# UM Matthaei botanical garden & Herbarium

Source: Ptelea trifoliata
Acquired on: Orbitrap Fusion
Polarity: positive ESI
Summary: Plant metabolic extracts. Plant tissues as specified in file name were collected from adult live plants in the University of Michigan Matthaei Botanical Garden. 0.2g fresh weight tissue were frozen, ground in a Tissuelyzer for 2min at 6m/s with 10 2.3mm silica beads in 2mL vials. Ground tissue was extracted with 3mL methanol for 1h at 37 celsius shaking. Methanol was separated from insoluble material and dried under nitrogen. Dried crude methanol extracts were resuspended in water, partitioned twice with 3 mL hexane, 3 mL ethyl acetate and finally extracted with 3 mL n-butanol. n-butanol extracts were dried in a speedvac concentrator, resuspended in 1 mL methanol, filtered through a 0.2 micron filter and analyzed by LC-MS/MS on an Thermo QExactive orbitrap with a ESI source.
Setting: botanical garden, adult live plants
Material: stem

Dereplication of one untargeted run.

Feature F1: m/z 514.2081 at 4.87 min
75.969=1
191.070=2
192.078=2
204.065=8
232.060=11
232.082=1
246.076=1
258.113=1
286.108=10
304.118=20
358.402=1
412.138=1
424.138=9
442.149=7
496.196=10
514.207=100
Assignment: Level 4: C27H32NO9+.
Fragment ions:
514.207: C27H32NO9+ precursor
496.196: C27H30NO8+ (loss of H2O)
442.149: C23H24NO8+ (loss of C4H8O)
424.138: C23H22NO7+ (loss of C4H10O2)
412.138: C22H22NO7+
304.118: C16H18NO5+
286.108: C16H16NO4+
258.113: C15H16NO3+
232.082: C9H14NO6+
232.060: C12H10NO4+
204.065: C11H10NO3+
192.078: C11H12O3+•
191.070: C11H11O3+

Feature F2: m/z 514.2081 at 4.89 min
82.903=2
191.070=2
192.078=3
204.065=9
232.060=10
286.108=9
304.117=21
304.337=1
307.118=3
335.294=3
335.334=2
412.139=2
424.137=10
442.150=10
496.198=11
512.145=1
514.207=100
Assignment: Precursor ion composition C27H32NO9+; no structure assigned.
Fragment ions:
514.207: C27H32NO9+ precursor
496.198: C27H30NO8+ (loss of H2O)
442.150: C23H24NO8+ (loss of C4H8O)
412.139: C22H22NO7+
307.118: C16H19O6+
304.117: C16H18NO5+
286.108: C16H16NO4+
232.060: C12H10NO4+
204.065: C11H10NO3+
192.078: C11H12O3+•
191.070: C11H11O3+

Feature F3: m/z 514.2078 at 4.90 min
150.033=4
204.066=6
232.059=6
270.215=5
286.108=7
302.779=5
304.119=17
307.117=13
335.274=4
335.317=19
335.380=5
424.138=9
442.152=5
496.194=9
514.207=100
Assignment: Unassigned.

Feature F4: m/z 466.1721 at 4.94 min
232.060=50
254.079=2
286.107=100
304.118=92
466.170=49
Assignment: C22H28NO10+; most likely C22H27NO10 as [M+H]+. No structure assigned.
Candidates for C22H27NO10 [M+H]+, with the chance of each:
C=C(C)C(Cc1c(O)nc2c3c(ccc2c1OC)OCO3)OC1OC(CO)C(O)C(O)C1O (in silico) (13%)
not listed (87%)
Fragment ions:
466.170: C22H28NO10+ precursor
304.118: C16H18NO5+
286.107: C16H16NO4+
232.060: C12H10NO4+

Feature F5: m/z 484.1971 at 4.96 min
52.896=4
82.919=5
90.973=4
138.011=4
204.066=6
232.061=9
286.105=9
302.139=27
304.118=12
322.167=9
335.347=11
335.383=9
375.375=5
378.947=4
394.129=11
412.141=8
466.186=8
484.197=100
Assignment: Not annotated.

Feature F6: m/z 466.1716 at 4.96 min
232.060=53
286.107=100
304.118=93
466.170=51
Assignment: C22H28NO10+; most likely C22H27NO10 as [M+H]+. No structure assigned.
Candidates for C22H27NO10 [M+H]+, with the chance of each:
C=C(C)C(Cc1c(O)nc2c3c(ccc2c1OC)OCO3)OC1OC(CO)C(O)C(O)C1O (in silico) (13%)
not listed (87%)
Fragment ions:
466.170: C22H28NO10+ precursor
304.118: C16H18NO5+
286.107: C16H16NO4+
232.060: C12H10NO4+

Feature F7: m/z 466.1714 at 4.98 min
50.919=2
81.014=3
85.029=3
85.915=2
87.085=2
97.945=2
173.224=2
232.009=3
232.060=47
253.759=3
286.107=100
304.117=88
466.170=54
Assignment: C22H28NO10+; most likely C22H27NO10 as [M+H]+. No structure assigned.
Candidates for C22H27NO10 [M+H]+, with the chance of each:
C=C(C)C(Cc1c(O)nc2c3c(ccc2c1OC)OCO3)OC1OC(CO)C(O)C(O)C1O (in silico) (13%)
not listed (87%)
Fragment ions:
466.170: C22H28NO10+ precursor
304.117: C16H18NO5+
286.107: C16H16NO4+
232.060: C12H10NO4+

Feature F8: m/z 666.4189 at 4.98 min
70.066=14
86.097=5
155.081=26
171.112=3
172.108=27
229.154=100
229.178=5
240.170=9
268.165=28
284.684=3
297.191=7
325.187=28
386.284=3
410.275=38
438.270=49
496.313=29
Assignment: C32H56N7O8+; most likely C32H55N7O8 as [M+H]+. No structure assigned. Likely class: Polypeptides.
Fragment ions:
496.313: C24H42N5O6+
438.270: C21H36N5O5+
268.165: C13H22N3O3+
229.178: C9H21N6O+
229.154: C11H21N2O3+
172.108: C7H14N3O2+
155.081: C7H11N2O2+
86.097: C5H12N+
70.066: C4H8N+

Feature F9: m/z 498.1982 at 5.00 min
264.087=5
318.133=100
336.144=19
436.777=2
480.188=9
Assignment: C23H32NO11+; most likely C23H31NO11 as [M+H]+. No structure assigned.
Fragment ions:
480.188: C23H30NO10+ (loss of H2O)
336.144: C17H22NO6+
318.133: C17H20NO5+
264.087: C13H14NO5+

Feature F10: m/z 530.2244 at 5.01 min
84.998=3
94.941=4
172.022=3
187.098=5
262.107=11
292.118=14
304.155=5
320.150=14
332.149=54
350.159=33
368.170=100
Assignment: C24H36NO12+; most likely C24H35NO12 as [M+H]+. No structure assigned.
Fragment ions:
368.170: C18H26NO7+
350.159: C18H24NO6+
332.149: C18H22NO5+
320.150: C17H22NO5+
304.155: C17H22NO4+
292.118: C15H18NO5+
262.107: C14H16NO4+
187.098: C9H15O4+

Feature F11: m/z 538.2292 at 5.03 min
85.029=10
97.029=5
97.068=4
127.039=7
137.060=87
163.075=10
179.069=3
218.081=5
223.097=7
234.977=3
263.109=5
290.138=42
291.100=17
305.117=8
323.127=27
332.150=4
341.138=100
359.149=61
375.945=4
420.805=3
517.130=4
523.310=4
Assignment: Ion formula C26H36NO11+; adduct and structure open.
Fragment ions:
359.149: C20H23O6+
341.138: C20H21O5+
332.150: C18H22NO5+
291.100: C19H15O3+
290.138: C16H20NO4+
223.097: C12H15O4+
218.081: C12H12NO3+
163.075: C10H11O2+
137.060: C8H9O2+
127.039: C6H7O3+
97.029: C5H5O2+
85.029: C4H5O2+

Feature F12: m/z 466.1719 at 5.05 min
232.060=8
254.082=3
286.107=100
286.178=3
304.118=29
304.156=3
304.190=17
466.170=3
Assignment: C22H28NO10+; most likely C22H27NO10 as [M+H]+. No structure assigned.
Candidates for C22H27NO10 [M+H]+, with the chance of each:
C=C(C)C(Cc1c(O)nc2c3c(ccc2c1OC)OCO3)OC1OC(CO)C(O)C(O)C1O (in silico) (13%)
not listed (87%)
Fragment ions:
466.170: C22H28NO10+ precursor
304.190: C18H26NO3+
304.118: C16H18NO5+
286.107: C16H16NO4+
232.060: C12H10NO4+

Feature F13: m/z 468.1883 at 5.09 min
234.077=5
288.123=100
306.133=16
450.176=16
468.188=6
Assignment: C22H30NO10+; most likely C22H29NO10 as [M+H]+. No structure assigned.
Fragment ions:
468.188: C22H30NO10+ precursor
450.176: C22H28NO9+ (loss of H2O)
306.133: C16H20NO5+
288.123: C16H18NO4+
234.077: C12H12NO4+

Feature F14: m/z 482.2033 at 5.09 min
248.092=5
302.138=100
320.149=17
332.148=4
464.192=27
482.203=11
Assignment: C23H32NO10+; most likely C23H31NO10 as [M+H]+. No structure assigned.
Fragment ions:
482.203: C23H32NO10+ precursor
464.192: C23H30NO9+ (loss of H2O)
332.148: C18H22NO5+
320.149: C17H22NO5+
302.138: C17H20NO4+
248.092: C13H14NO4+

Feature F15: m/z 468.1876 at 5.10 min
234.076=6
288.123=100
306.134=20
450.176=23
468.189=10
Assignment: C22H30NO10+; most likely C22H29NO10 as [M+H]+. No structure assigned.
Fragment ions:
468.189: C22H30NO10+ precursor
450.176: C22H28NO9+ (loss of H2O)
306.134: C16H20NO5+
288.123: C16H18NO4+
234.076: C12H12NO4+

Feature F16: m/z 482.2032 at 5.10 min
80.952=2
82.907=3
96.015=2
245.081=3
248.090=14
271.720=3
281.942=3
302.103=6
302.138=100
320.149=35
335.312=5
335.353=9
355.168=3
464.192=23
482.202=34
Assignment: C23H32NO10+; most likely C23H31NO10 as [M+H]+. No structure assigned.
Fragment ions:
482.202: C23H32NO10+ precursor
464.192: C23H30NO9+ (loss of H2O)
320.149: C17H22NO5+
302.138: C17H20NO4+
302.103: C16H16NO5+

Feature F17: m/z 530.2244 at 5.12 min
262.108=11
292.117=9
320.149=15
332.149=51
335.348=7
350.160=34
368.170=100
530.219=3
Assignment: C24H36NO12+; most likely C24H35NO12 as [M+H]+. No structure assigned.
Fragment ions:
530.219: C24H36NO12+ precursor
368.170: C18H26NO7+
350.160: C18H24NO6+
332.149: C18H22NO5+
320.149: C17H22NO5+
292.117: C15H18NO5+
262.108: C14H16NO4+

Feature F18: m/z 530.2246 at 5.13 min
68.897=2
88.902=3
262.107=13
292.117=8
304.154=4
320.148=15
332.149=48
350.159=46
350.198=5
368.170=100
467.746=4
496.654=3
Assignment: C24H36NO12+; most likely C24H35NO12 as [M+H]+. No structure assigned.
Fragment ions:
368.170: C18H26NO7+
350.198: C19H28NO5+
350.159: C18H24NO6+
332.149: C18H22NO5+
320.148: C17H22NO5+
292.117: C15H18NO5+
262.107: C14H16NO4+

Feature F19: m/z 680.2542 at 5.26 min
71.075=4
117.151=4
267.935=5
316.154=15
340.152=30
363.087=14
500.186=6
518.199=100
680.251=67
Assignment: C30H43NNaO15+; most likely C30H43NO15 as [M+Na]+. No structure assigned.
Candidates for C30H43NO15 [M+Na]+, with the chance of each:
CC(CCc1ccc(O)c(O)c1)NCCc1ccc(OC(=O)C(O)C(O)C(OC2OC(CO)C(O)C(O)C2O)C(O)CO)c(O)c1 (13%)
OCC1OC(CO)(OC2OC(COC3OC(C(C#Cc4ccccc4)N4CCCC4)C(O)C(O)C3O)C(O)C(O)C2O)C(O)C1O (13%)
not listed (74%)
Fragment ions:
680.251: C30H43NNaO15+ precursor
518.199: C24H33NNaO10+
363.087: C21H15O6+
340.152: C18H23NNaO4+
316.154: C18H22NO4+

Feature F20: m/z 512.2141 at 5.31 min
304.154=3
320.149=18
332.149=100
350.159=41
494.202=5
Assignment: C24H34NO11+; most likely C24H33NO11 as [M+H]+. No structure assigned.
Fragment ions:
494.202: C24H32NO10+ (loss of H2O)
350.159: C18H24NO6+
332.149: C18H22NO5+
320.149: C17H22NO5+

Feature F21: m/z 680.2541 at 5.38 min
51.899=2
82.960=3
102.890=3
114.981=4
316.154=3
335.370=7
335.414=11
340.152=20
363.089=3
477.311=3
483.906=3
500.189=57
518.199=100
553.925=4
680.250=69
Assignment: C30H43NNaO15+; most likely C30H43NO15 as [M+Na]+. No structure assigned.
Candidates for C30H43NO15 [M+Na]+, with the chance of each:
CC(CCc1ccc(O)c(O)c1)NCCc1ccc(OC(=O)C(O)C(O)C(OC2OC(CO)C(O)C(O)C2O)C(O)CO)c(O)c1 (13%)
OCC1OC(CO)(OC2OC(COC3OC(C(C#Cc4ccccc4)N4CCCC4)C(O)C(O)C3O)C(O)C(O)C2O)C(O)C1O (13%)
not listed (74%)
Fragment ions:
680.250: C30H43NNaO15+ precursor
518.199: C24H33NNaO10+
500.189: C24H31NNaO9+
340.152: C18H23NNaO4+

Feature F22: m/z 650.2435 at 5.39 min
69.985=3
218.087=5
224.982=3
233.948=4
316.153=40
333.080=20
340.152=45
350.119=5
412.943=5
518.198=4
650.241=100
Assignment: Unassigned.

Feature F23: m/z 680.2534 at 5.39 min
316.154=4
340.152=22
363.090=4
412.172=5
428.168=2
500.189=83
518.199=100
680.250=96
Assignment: C30H43NNaO15+; most likely C30H43NO15 as [M+Na]+. No structure assigned.
Candidates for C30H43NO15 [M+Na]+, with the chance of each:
CC(CCc1ccc(O)c(O)c1)NCCc1ccc(OC(=O)C(O)C(O)C(OC2OC(CO)C(O)C(O)C2O)C(O)CO)c(O)c1 (13%)
OCC1OC(CO)(OC2OC(COC3OC(C(C#Cc4ccccc4)N4CCCC4)C(O)C(O)C3O)C(O)C(O)C2O)C(O)C1O (13%)
not listed (74%)
Fragment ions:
680.250: C30H43NNaO15+ precursor
518.199: C24H33NNaO10+
500.189: C24H31NNaO9+
412.172: C21H27NNaO6+
340.152: C18H23NNaO4+

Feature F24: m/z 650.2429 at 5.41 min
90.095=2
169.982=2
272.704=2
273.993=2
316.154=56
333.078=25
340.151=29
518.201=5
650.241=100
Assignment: No confident match or formula.

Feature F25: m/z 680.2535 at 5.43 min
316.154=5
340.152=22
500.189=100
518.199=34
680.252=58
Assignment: C30H43NNaO15+; most likely C30H43NO15 as [M+Na]+. No structure assigned.
Candidates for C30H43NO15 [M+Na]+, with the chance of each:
CC(CCc1ccc(O)c(O)c1)NCCc1ccc(OC(=O)C(O)C(O)C(OC2OC(CO)C(O)C(O)C2O)C(O)CO)c(O)c1 (13%)
OCC1OC(CO)(OC2OC(COC3OC(C(C#Cc4ccccc4)N4CCCC4)C(O)C(O)C3O)C(O)C(O)C2O)C(O)C1O (13%)
not listed (74%)
Fragment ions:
680.252: C30H43NNaO15+ precursor
518.199: C24H33NNaO10+
500.189: C24H31NNaO9+
340.152: C18H23NNaO4+
